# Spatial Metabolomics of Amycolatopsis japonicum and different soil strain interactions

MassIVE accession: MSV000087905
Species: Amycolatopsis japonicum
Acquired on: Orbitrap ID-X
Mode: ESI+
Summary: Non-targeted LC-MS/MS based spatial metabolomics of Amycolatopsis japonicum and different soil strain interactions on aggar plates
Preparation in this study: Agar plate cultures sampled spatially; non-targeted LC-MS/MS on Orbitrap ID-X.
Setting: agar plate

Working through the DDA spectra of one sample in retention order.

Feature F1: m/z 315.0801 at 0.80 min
ion at 315.0807, 378 (C10H16N2NaO8+ (precursor))
ion at 225.0847, 71 (C8H14N2NaO4+)
ion at 199.0688, 1000 (C6H12N2NaO4+)
ion at 182.0425, 156 (C6H9NNaO4+)
ion at 181.0955, 37
ion at 181.0583, 194 (C6H10N2NaO3+)
ion at 155.0790, 68 (C5H12N2NaO2+)
ion at 139.0001, 163 (C4H4NaO4+)
ion at 129.1017, 52 (C6H13N2O+)
ion at 83.0577, 47 (C2H8N2Na+)
Composition C10H16N2NaO8+; not identified further. Likely class: Carboxylic acids and derivatives. (p = 1.00)

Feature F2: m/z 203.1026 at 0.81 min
ion at 160.0604, 203 (C6H10NO4+)
ion at 142.0498, 137 (C6H8NO3+)
ion at 114.0549, 330 (C5H8NO2+)
ion at 113.1072, 177 (C6H13N2+)
ion at 100.0392, 1000 (C4H6NO2+)
ion at 87.0915, 75 (C4H11N2+)
ion at 86.0837, 139
ion at 72.0442, 207 (C3H6NO+)
ion at 70.0650, 267 (C4H8N+)
ion at 68.0493, 71 (C4H6N+)
Composition C8H15N2O4+; not identified further. Likely class: Carboxylic acids and derivatives. (p = 0.98)

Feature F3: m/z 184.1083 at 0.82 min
ion at 166.0975, 317 (C8H12N3O+)
ion at 142.0974, 57 (C6H12N3O+)
ion at 125.0707, 416 (C6H9N2O+)
ion at 124.0868, 343 (C6H10N3+)
ion at 107.0601, 607 (C6H7N2+)
ion at 99.0550, 44 (C4H7N2O+)
ion at 95.0601, 261 (C5H7N2+)
ion at 83.0601, 42 (C4H7N2+)
ion at 81.0444, 1000 (C4H5N2+)
ion at 80.0491, 76 (C5H6N+)
C8H14N3O2+; most likely C8H13N3O2 as [M+H]+. No structure assigned. (p = 0.99).
Possible structures for C8H13N3O2 [M+H]+ (probability): N-[(2S)-1-hydroxy-3-(1H-imidazol-5-yl)propan-2-yl]acetamide, CC(=O)NC(CO)Cc1c[nH]cn1 (in silico) (0.21) | something else (0.79)

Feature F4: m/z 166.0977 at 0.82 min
ion at 166.0975, 232 (C8H12N3O+ (precursor))
ion at 125.0707, 345 (C6H9N2O+)
ion at 124.0867, 168 (C6H10N3+)
ion at 107.0601, 644 (C6H7N2+)
ion at 95.0601, 248 (C5H7N2+)
ion at 81.0444, 1000 (C4H5N2+)
ion at 80.0492, 111 (C5H6N+)
ion at 75.0260, 68
ion at 74.0234, 359
ion at 56.0493, 268 (C3H6N+)
Composition C8H12N3O+; not identified further. (p = 1.00)

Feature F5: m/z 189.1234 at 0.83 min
ion at 130.0497, 1000 (C5H8NO3+)
ion at 102.0547, 146 (C4H8NO2+)
ion at 100.0390, 350 (C4H6NO2+)
ion at 99.0914, 171 (C5H11N2+)
ion at 85.0281, 341 (C4H5O2+)
ion at 84.0441, 369 (C4H6NO+)
ion at 72.0679, 186
ion at 60.0806, 892 (C3H10N+)
ion at 58.0649, 360 (C3H8N+)
ion at 56.0493, 167 (C3H6N+)
Composition C8H17N2O3+; not identified further. (p = 1.00).
Possible structures (probability): DIBOA tetrahexose, C[N+](C)(C)C(CCC(N)=O)C(=O)[O-] as [M]+ (0.30) | C[N+](C)(C)CC(CC(N)=O)C(=O)O as [M]+ (in silico) (0.04) | something else (0.66)

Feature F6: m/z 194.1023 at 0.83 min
ion at 148.0969, 22
ion at 112.0212, 13
ion at 102.0548, 211 (C4H8NO2+)
ion at 100.0213, 43
ion at 84.0442, 34
ion at 74.0598, 148 (C3H8NO+)
ion at 74.0234, 108 (C2H4NO2+)
ion at 58.9948, 21
ion at 57.0334, 14
ion at 56.0493, 1000 (C3H6N+)
C7H16NO5+; most likely C7H15NO5 as [M+H]+. No structure assigned. (p = 0.99).
Possible structures for C7H15NO5 [M+H]+ (probability): NC(CCOCC(O)CO)C(=O)O (in silico) (0.15) | something else (0.85)

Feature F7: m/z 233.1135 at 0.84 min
ion at 173.0921, 66 (C7H13N2O3+)
ion at 156.0654, 55 (C7H10NO3+)
ion at 141.0659, 25
ion at 128.0704, 1000 (C6H10NO2+)
ion at 86.0598, 525 (C4H8NO+)
ion at 84.0806, 59 (C5H10N+)
ion at 84.0443, 34
ion at 82.0650, 170 (C5H8N+)
ion at 56.0494, 31
ion at 55.0542, 83 (C4H7+)
C9H17N2O5+; most likely C9H16N2O5 as [M+H]+. No structure assigned. Likely class: Carboxylic acids and derivatives. (p = 0.95)

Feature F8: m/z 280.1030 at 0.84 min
ion at 180.0656, 260 (C9H10NO3+)
ion at 148.0603, 328 (C5H10NO4+)
ion at 138.0549, 467 (C7H8NO2+)
ion at 130.0497, 605 (C5H8NO3+)
ion at 114.0548, 286 (C5H8NO2+)
ion at 97.0282, 406 (C5H5O2+)
ion at 87.0437, 498 (C4H7O2+)
ion at 85.0281, 239 (C4H5O2+)
ion at 84.0441, 1000 (C4H6NO+)
ion at 69.0332, 305 (C4H5O+)
C10H18NO8+; most likely C10H17NO8 as [M+H]+. No structure assigned. Likely class: Carboxylic acids and derivatives. (p = 0.97)

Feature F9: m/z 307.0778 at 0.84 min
ion at 160.0604, 288 (C6H10NO4+)
ion at 156.0654, 467 (C7H10NO3+)
ion at 146.0448, 648 (C5H8NO4+)
ion at 134.0447, 730 (C4H8NO4+)
ion at 128.0705, 276 (C6H10NO2+)
ion at 128.0340, 790 (C5H6NO3+)
ion at 100.0390, 1000 (C4H6NO2+)
ion at 88.0390, 592 (C3H6NO2+)
ion at 86.0233, 518 (C3H4NO2+)
ion at 84.0441, 286 (C4H6NO+)
C10H15N2O9+; most likely C10H14N2O9 as [M+H]+. No structure assigned. Likely class: Carboxylic acids and derivatives. (p = 0.95).
Possible structures for C10H14N2O9 [M+H]+ (probability): O=C(O)CC(NCC(=O)NC(CC(=O)O)C(=O)O)C(=O)O (0.13) | O=C(O)CC(NC1OC1NC(CC(=O)O)C(=O)O)C(=O)O (0.04) | something else (0.83)

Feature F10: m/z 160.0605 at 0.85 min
ion at 114.0746, 534
ion at 114.0552, 235 (C5H8NO2+)
ion at 100.0394, 440 (C4H6NO2+)
ion at 96.0445, 247 (C5H6NO+)
ion at 85.0478, 221
ion at 84.0637, 553
ion at 84.0444, 320 (C4H6NO+)
ion at 83.0604, 315
ion at 72.0444, 550 (C3H6NO+)
ion at 68.0494, 1000 (C4H6N+)
Composition C6H10NO4+; not identified further. (p = 0.99)

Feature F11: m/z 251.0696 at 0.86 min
ion at 162.0219, 399 (C5H8NO3S+)
ion at 146.0269, 214 (C5H8NO2S+)
ion at 130.0497, 192 (C5H8NO3+)
ion at 122.0598, 1000 (C7H8NO+)
ion at 120.0112, 191 (C3H6NO2S+)
ion at 102.0546, 103 (C4H8NO2+)
ion at 100.0213, 92 (C4H6NS+)
ion at 84.0441, 372 (C4H6NO+)
ion at 74.0597, 219 (C3H8NO+)
ion at 56.0492, 258 (C3H6N+)
C8H15N2O5S+; most likely C8H14N2O5S as [M+H]+. No structure assigned. Likely class: Carboxylic acids and derivatives. (p = 0.95).
Possible structures for C8H14N2O5S [M+H]+ (probability): CC(=O)NC(CSCC(N)C(=O)O)C(=O)O (in silico) (0.12) | something else (0.88)

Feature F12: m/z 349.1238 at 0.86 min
ion at 186.0760, 240 (C8H12NO4+)
ion at 174.0761, 258 (C7H12NO4+)
ion at 156.0654, 793 (C7H10NO3+)
ion at 140.0706, 177 (C7H10NO2+)
ion at 138.0549, 178 (C7H8NO2+)
ion at 130.0498, 172 (C5H8NO3+)
ion at 128.0705, 1000 (C6H10NO2+)
ion at 110.0600, 149 (C6H8NO+)
ion at 84.0443, 653 (C4H6NO+)
ion at 82.0650, 140 (C5H8N+)
C13H21N2O9+; most likely C13H20N2O9 as [M+H]+. No structure assigned. Likely class: Carboxylic acids and derivatives. (p = 0.85)

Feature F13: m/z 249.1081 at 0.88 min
ion at 172.0606, 231 (C7H10NO4+)
ion at 171.0766, 220 (C7H11N2O3+)
ion at 146.0448, 211 (C5H8NO4+)
ion at 142.0498, 348 (C6H8NO3+)
ion at 120.0654, 485 (C4H10NO3+)
ion at 116.0705, 445 (C5H10NO2+)
ion at 102.0548, 578 (C4H8NO2+)
ion at 84.0442, 1000 (C4H6NO+)
ion at 74.0598, 962 (C3H8NO+)
ion at 56.0493, 709 (C3H6N+)
C9H17N2O6+; most likely C9H16N2O6 as [M+H]+. No structure assigned. Likely class: Carboxylic acids and derivatives. (p = 0.94)

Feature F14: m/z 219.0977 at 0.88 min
ion at 156.0656, 168 (C7H10NO3+)
ion at 130.0498, 150 (C5H8NO3+)
ion at 128.0705, 45 (C6H10NO2+)
ion at 90.0547, 293 (C3H8NO2+)
ion at 86.0961, 58
ion at 86.0598, 57
ion at 84.0441, 1000 (C4H6NO+)
ion at 74.0598, 47
ion at 72.0805, 94
ion at 56.0493, 77 (C3H6N+)
[M+H]+ of C8H14N2O5. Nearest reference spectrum Gamma-Glutamylalanine, CC(NC(=O)CCC(N)C(=O)O)C(=O)O; the fit is partial, so an isomer is as likely.

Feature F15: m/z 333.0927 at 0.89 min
ion at 259.0921, 96 (C10H15N2O6+)
ion at 217.1182, 164 (C9H17N2O4+)
ion at 215.1025, 149 (C9H15N2O4+)
ion at 160.0602, 1000 (C6H10NO4+)
ion at 142.0498, 308 (C6H8NO3+)
ion at 128.0704, 144 (C6H10NO2+)
ion at 127.1227, 145
ion at 114.0548, 250 (C5H8NO2+)
ion at 100.0391, 576 (C4H6NO2+)
ion at 84.0806, 82 (C5H10N+)
C12H17N2O9+; most likely C12H16N2O9 as [M+H]+. No structure assigned. (p = 0.78).
Possible structures for C12H16N2O9 [M+H]+ (probability): O=C(O)CC(C(=O)O)N1CCN(C(CC(=O)O)C(=O)O)C(=O)C1 (in silico) (0.20) | something else (0.80)

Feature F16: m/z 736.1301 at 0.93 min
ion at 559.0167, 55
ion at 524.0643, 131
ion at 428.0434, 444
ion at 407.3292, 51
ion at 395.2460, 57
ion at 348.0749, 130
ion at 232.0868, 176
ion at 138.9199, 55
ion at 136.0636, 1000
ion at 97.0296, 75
No annotation.

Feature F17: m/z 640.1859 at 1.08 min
ion at 406.1928, 54
ion at 324.0595, 90
ion at 317.1362, 114
ion at 299.1241, 166
ion at 113.8792, 54
ion at 112.0503, 1000 (C4H6N3O+)
C22H35N5O15P+; most likely C22H34N5O15P as [M+H]+. No structure assigned. (p = 0.98).
Possible structures for C22H34N5O15P [M+H]+ (probability): CMP-pseudaminic acid, CC(=O)NC(C(C)O)C1OC(OP(=O)(O)OCC2OC(n3ccc(N)nc3=O)C(O)C2O)(C(=O)O)CC(O)C1NC(C)=O (0.48) | CC(=O)NC(C(C)O)C1OC(OC2C(O)C(COP(=O)(O)O)OC2n2ccc(N)nc2=O)(C(=O)O)CC(O)C1NC(C)=O (0.05) | CC(=O)NC(C(C)O)C1OC(OC2C(COP(=O)(O)O)OC(n3ccc(N)nc3=O)C2O)(C(=O)O)CC(O)C1NC(C)=O (0.03) | something else (0.44)

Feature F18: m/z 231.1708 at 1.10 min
ion at 158.0809, 313 (C7H12NO3+)
ion at 157.0970, 125 (C7H13N2O2+)
ion at 116.0703, 393 (C5H10NO2+)
ion at 115.0863, 435 (C5H11N2O+)
ion at 114.0910, 120 (C6H12NO+)
ion at 101.0787, 126
ion at 100.0753, 180 (C5H10NO+)
ion at 72.0803, 136 (C4H10N+)
ion at 71.0487, 131 (C4H7O+)
ion at 70.0647, 1000 (C4H8N+)
C11H23N2O3+; most likely C11H22N2O3 as [M+H]+. No structure assigned. Likely class: Carboxylic acids and derivatives. (p = 0.94)

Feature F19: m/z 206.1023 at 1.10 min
ion at 160.0424, 956
ion at 146.0812, 352 (C6H12NO3+)
ion at 114.0548, 281 (C5H8NO2+)
ion at 114.0369, 590
ion at 88.0212, 329
ion at 87.0134, 332
ion at 84.0441, 664 (C4H6NO+)
ion at 68.0492, 402 (C4H6N+)
ion at 58.9948, 620
ion at 56.0493, 1000 (C3H6N+)
Composition C8H16NO5+; not identified further. (p = 0.98).
Possible structures for C8H15NO5 [M+H]+ (probability): 2-(Acetylamino)-2,6-Dideoxy-Alpha-Galactopyranose, CC(=O)NC1C(O)OC(C)C(O)C1O (0.25) | 1-Deoxy-N-acetylglucosamine, CC(=O)NC1COC(CO)C(O)C1O (0.03) | something else (0.72)

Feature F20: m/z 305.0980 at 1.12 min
ion at 160.0604, 735 (C6H10NO4+)
ion at 142.0499, 570 (C6H8NO3+)
ion at 138.0549, 1000 (C7H8NO2+)
ion at 130.0497, 594 (C5H8NO3+)
ion at 128.0705, 404 (C6H10NO2+)
ion at 114.0549, 399 (C5H8NO2+)
ion at 102.0547, 320 (C4H8NO2+)
ion at 100.0391, 803 (C4H6NO2+)
ion at 84.0806, 350 (C5H10N+)
ion at 84.0442, 797 (C4H6NO+)
C11H17N2O8+; most likely C11H16N2O8 as [M+H]+. No structure assigned. (p = 0.95)

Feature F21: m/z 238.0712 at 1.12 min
ion at 192.0655, 356 (C10H10NO3+)
ion at 164.0705, 392 (C9H10NO2+)
ion at 154.0498, 340 (C7H8NO3+)
ion at 130.0499, 215 (C5H8NO3+)
ion at 126.0547, 249 (C6H8NO2+)
ion at 109.0475, 218
ion at 109.0282, 1000 (C6H5O2+)
ion at 108.0442, 455 (C6H6NO+)
ion at 84.0442, 621 (C4H6NO+)
ion at 81.0333, 393 (C5H5O+)
C11H12NO5+; most likely C11H11NO5 as [M+H]+. No structure assigned. Likely class: Carboxylic acids and derivatives. (p = 0.75).
Possible structures for C11H11NO5 [M+H]+ (probability): O=C(CN1C(=O)CCC1C(=O)O)c1ccco1 (0.38) | something else (0.62)

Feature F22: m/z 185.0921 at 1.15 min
ion at 143.0815, 165 (C6H11N2O2+)
ion at 134.0962, 191
ion at 120.0554, 220
ion at 101.0709, 250 (C4H9N2O+)
ion at 98.0598, 999 (C5H8NO+)
ion at 86.0597, 538 (C4H8NO+)
ion at 84.0441, 485 (C4H6NO+)
ion at 70.0648, 1000 (C4H8N+)
ion at 68.0492, 259 (C4H6N+)
ion at 56.0493, 448 (C3H6N+)
Composition C8H13N2O3+; not identified further. (p = 1.00)

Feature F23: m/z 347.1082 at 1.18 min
ion at 319.1137, 86 (C12H19N2O8+)
ion at 229.1185, 54 (C10H17N2O4+)
ion at 160.0604, 1000 (C6H10NO4+)
ion at 142.0499, 299 (C6H8NO3+)
ion at 141.1387, 59
ion at 132.0656, 42 (C5H10NO3+)
ion at 116.0706, 92 (C5H10NO2+)
ion at 114.0550, 189 (C5H8NO2+)
ion at 100.0392, 365 (C4H6NO2+)
ion at 72.0807, 75 (C4H10N+)
Tentative composition C13H19N2O9+. (p = 0.56)

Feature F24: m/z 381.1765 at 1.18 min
ion at 220.0928, 130 (C7H14N3O5+)
ion at 217.0819, 250 (C8H13N2O5+)
ion at 200.0552, 61 (C8H10NO5+)
ion at 171.0763, 187 (C7H11N2O3+)
ion at 147.0760, 62 (C5H11N2O3+)
ion at 134.0961, 1000 (C9H12N+)
ion at 130.0495, 164 (C5H8NO3+)
ion at 129.0655, 69 (C5H9N2O2+)
ion at 120.0804, 646 (C8H10N+)
ion at 84.0440, 54 (C4H6NO+)
C17H25N4O6+; most likely C17H24N4O6 as [M+H]+. No structure assigned. (p = 0.93)

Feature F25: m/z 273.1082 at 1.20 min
ion at 231.0975, 179 (C9H15N2O5+)
ion at 227.1027, 156 (C10H15N2O4+)
ion at 185.0919, 436 (C8H13N2O3+)
ion at 168.0652, 330 (C8H10NO3+)
ion at 144.0653, 210 (C6H10NO3+)
ion at 130.0495, 343 (C5H8NO3+)
ion at 124.0754, 159 (C7H10NO+)
ion at 102.0546, 1000 (C4H8NO2+)
ion at 84.0441, 391 (C4H6NO+)
ion at 56.0492, 722 (C3H6N+)
Composition C11H17N2O6+; not identified further. (p = 1.00)

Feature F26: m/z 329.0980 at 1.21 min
ion at 283.1303, 276
ion at 227.1032, 287 (C10H15N2O4+)
ion at 199.1079, 367 (C9H15N2O3+)
ion at 160.0605, 922 (C6H10NO4+)
ion at 156.0655, 1000 (C7H10NO3+)
ion at 153.1021, 343 (C8H13N2O+)
ion at 142.0499, 373 (C6H8NO3+)
ion at 112.0755, 354 (C6H10NO+)
ion at 100.0391, 606 (C4H6NO2+)
ion at 97.0758, 611 (C5H9N2+)
Tentative composition C13H17N2O8+. (p = 0.81).
Possible structures (probability): O=C(O)CCC(C(=O)O)N(CCN(CC(=O)O)CC(=O)O)CC(=O)O as [M+H-2H2O]+ (0.26) | CC=C1NC(=O)COC(=O)CNC(=O)COC(=O)C(C)OC1=O as [M+H]+ (in silico) (0.04) | something else (0.70)

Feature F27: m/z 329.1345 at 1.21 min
ion at 329.1350, 693 (C14H21N2O7+ (precursor))
ion at 227.1030, 224 (C10H15N2O4+)
ion at 199.1076, 367 (C9H15N2O3+)
ion at 160.0603, 956 (C6H10NO4+)
ion at 156.0654, 1000 (C7H10NO3+)
ion at 153.1020, 322 (C8H13N2O+)
ion at 142.0497, 408 (C6H8NO3+)
ion at 112.0755, 327 (C6H10NO+)
ion at 100.0390, 557 (C4H6NO2+)
ion at 97.0758, 573 (C5H9N2+)
Composition C14H21N2O7+; not identified further. (p = 0.93)

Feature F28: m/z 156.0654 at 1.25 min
ion at 156.0655, 12 (C7H10NO3+ (precursor))
ion at 128.0705, 46 (C6H10NO2+)
ion at 114.0548, 191 (C5H8NO2+)
ion at 86.0598, 1000 (C4H8NO+)
ion at 82.0649, 15
ion at 72.9369, 22
ion at 72.0441, 52 (C3H6NO+)
ion at 69.0332, 21 (C4H5O+)
ion at 68.0492, 231 (C4H6N+)
ion at 55.0177, 17 (C3H3O+)
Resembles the [M+H-H2O]+ spectrum of 5-aminolevulinic acid (NCC(=O)CCC(=O)O, m/z 114.0550); the precursor differs by +C2H2O. That gives C7H10NO3+. Most simply an acetyl group added, position undetermined. The scaffold is a hypothesis. May be an in-source fragment of F26.

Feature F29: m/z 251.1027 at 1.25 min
ion at 251.1028, 252 (C12H15N2O4+ (precursor))
ion at 162.0220, 508
ion at 146.0272, 292
ion at 130.0499, 287 (C5H8NO3+)
ion at 122.0600, 1000 (C7H8NO+)
ion at 120.0112, 251
ion at 116.0166, 85
ion at 110.0711, 119
ion at 84.0442, 292 (C4H6NO+)
ion at 74.0057, 89
Composition C12H15N2O4+; not identified further. Likely class: Carboxylic acids and derivatives. (p = 1.00)

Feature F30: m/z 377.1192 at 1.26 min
ion at 331.0768, 395 (C12H15N2O9+)
ion at 198.0759, 230 (C9H12NO4+)
ion at 172.0606, 272 (C7H10NO4+)
ion at 160.0602, 1000 (C6H10NO4+)
ion at 142.0498, 258 (C6H8NO3+)
ion at 138.0547, 193 (C7H8NO2+)
ion at 128.0705, 174 (C6H10NO2+)
ion at 114.0548, 206 (C5H8NO2+)
ion at 100.0391, 420 (C4H6NO2+)
ion at 84.0442, 170 (C4H6NO+)
C14H21N2O10+; most likely C14H20N2O10 as [M+H]+. No structure assigned. Likely class: Carboxylic acids and derivatives. (p = 0.93)

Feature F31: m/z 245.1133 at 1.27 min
ion at 154.0733, 160 (C7H10N2O2+•)
ion at 140.0704, 568 (C7H10NO2+)
ion at 134.0963, 188 (C9H12N+)
ion at 130.0495, 667 (C5H8NO3+)
ion at 120.0804, 863 (C8H10N+)
ion at 112.0754, 160 (C6H10NO+)
ion at 98.0596, 230 (C5H8NO+)
ion at 84.0440, 541 (C4H6NO+)
ion at 74.0597, 483 (C3H8NO+)
ion at 70.0648, 1000 (C4H8N+)
Composition C10H17N2O5+; not identified further. (p = 0.93)

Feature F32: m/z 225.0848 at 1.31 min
ion at 225.0847, 524 (C8H14N2NaO4+ (precursor))
ion at 154.0473, 1000 (C5H9NNaO3+)
ion at 112.0368, 308 (C3H7NNaO2+)
ion at 100.1118, 127 (C6H14N+)
ion at 96.0443, 118 (C5H6NO+)
ion at 86.0959, 219 (C5H12N+)
ion at 86.0598, 631 (C4H8NO+)
ion at 84.0441, 904 (C4H6NO+)
ion at 70.0651, 100 (C4H8N+)
ion at 68.0493, 133 (C4H6N+)
C8H14N2NaO4+; most likely C8H14N2O4 as [M+Na]+. No structure assigned. Likely class: Carboxylic acids and derivatives. (p = 0.96).
Possible structures for C8H14N2O4 [M+Na]+ (probability): Hydroxyprolyl-Alanine, CC(NC(=O)C1CC(O)CN1)C(=O)O (0.41) | 2-[[(2S)-2-acetamidopropanoyl]amino]propanoic acid, CC(=O)NC(C)C(=O)NC(C)C(=O)O (0.04) | something else (0.55)

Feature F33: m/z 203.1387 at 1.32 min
ion at 134.0961, 21
ion at 114.0549, 11
ion at 100.0389, 29
ion at 86.0960, 1000 (C5H12N+)
ion at 84.0805, 15
ion at 70.0647, 18
ion at 69.0695, 157 (C5H9+)
C9H19N2O3+; most likely C9H18N2O3 as [M+H]+. No structure assigned. Likely class: Carboxylic acids and derivatives. (p = 0.99).
Possible structures for C9H18N2O3 [M+H]+ (probability): Ala-Ile, CCC(C)C(NC(=O)C(C)N)C(=O)O (0.24) | Ala-Leu, CC(C)CC(NC(=O)C(C)N)C(=O)O (0.04) | something else (0.72)

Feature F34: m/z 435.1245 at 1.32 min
ion at 435.1303, 66
ion at 389.1194, 78 (C15H21N2O10+)
ion at 293.0979, 898 (C10H17N2O8+)
ion at 203.1026, 300 (C8H15N2O4+)
ion at 177.0874, 69 (C6H13N2O4+)
ion at 160.0603, 1000 (C6H10NO4+)
ion at 142.0499, 123 (C6H8NO3+)
ion at 114.0548, 65 (C5H8NO2+)
ion at 100.0393, 133 (C4H6NO2+)
ion at 87.0440, 128 (C4H7O2+)
Tentative composition C16H23N2O12+. Likely class: Carboxylic acids and derivatives. (p = 0.51)

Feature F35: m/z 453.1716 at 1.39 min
ion at 320.1342, 151 (C13H22NO8+)
ion at 294.1185, 375 (C11H20NO8+)
ion at 260.1121, 84 (C11H18NO6+)
ion at 218.1023, 379 (C9H16NO5+)
ion at 174.0760, 863 (C7H12NO4+)
ion at 160.0601, 1000 (C6H10NO4+)
ion at 156.0652, 99 (C7H10NO3+)
ion at 142.0498, 216 (C6H8NO3+)
ion at 114.0547, 157 (C5H8NO2+)
ion at 100.0390, 369 (C4H6NO2+)
C17H29N2O12+; most likely C17H28N2O12 as [M+H]+. No structure assigned. Likely class: Carboxylic acids and derivatives. (p = 0.97)

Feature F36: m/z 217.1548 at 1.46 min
ion at 154.1227, 50 (C9H16NO+)
ion at 144.0656, 20
ion at 130.0862, 57 (C6H12NO2+)
ion at 129.1020, 17
ion at 126.0913, 19
ion at 112.0756, 253 (C6H10NO+)
ion at 101.0709, 47 (C4H9N2O+)
ion at 100.1119, 110 (C6H14N+)
ion at 84.0806, 1000 (C5H10N+)
ion at 56.0494, 109 (C3H6N+)
Composition C10H21N2O3+; not identified further. (p = 1.00)

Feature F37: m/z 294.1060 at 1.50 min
ion at 294.1064, 242 (C11H17N3NaO5+ (precursor))
ion at 197.0533, 357 (C6H10N2NaO4+)
ion at 161.0636, 416
ion at 160.0602, 260 (C6H10NO4+)
ion at 130.0497, 316 (C5H8NO3+)
ion at 120.0806, 745 (C8H10N+)
ion at 114.0548, 206 (C5H8NO2+)
ion at 101.0424, 254
ion at 100.0390, 584 (C4H6NO2+)
ion at 84.0805, 1000 (C5H10N+)
C11H17N3NaO5+; most likely C11H17N3O5 as [M+Na]+. No structure assigned. Another ion of the same compound would help confirm this. (p = 0.91)

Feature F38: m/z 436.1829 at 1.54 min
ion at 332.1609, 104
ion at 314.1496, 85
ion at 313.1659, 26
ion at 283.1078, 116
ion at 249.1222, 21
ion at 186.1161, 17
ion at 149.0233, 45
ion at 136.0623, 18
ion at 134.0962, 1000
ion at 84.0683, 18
Unknown.
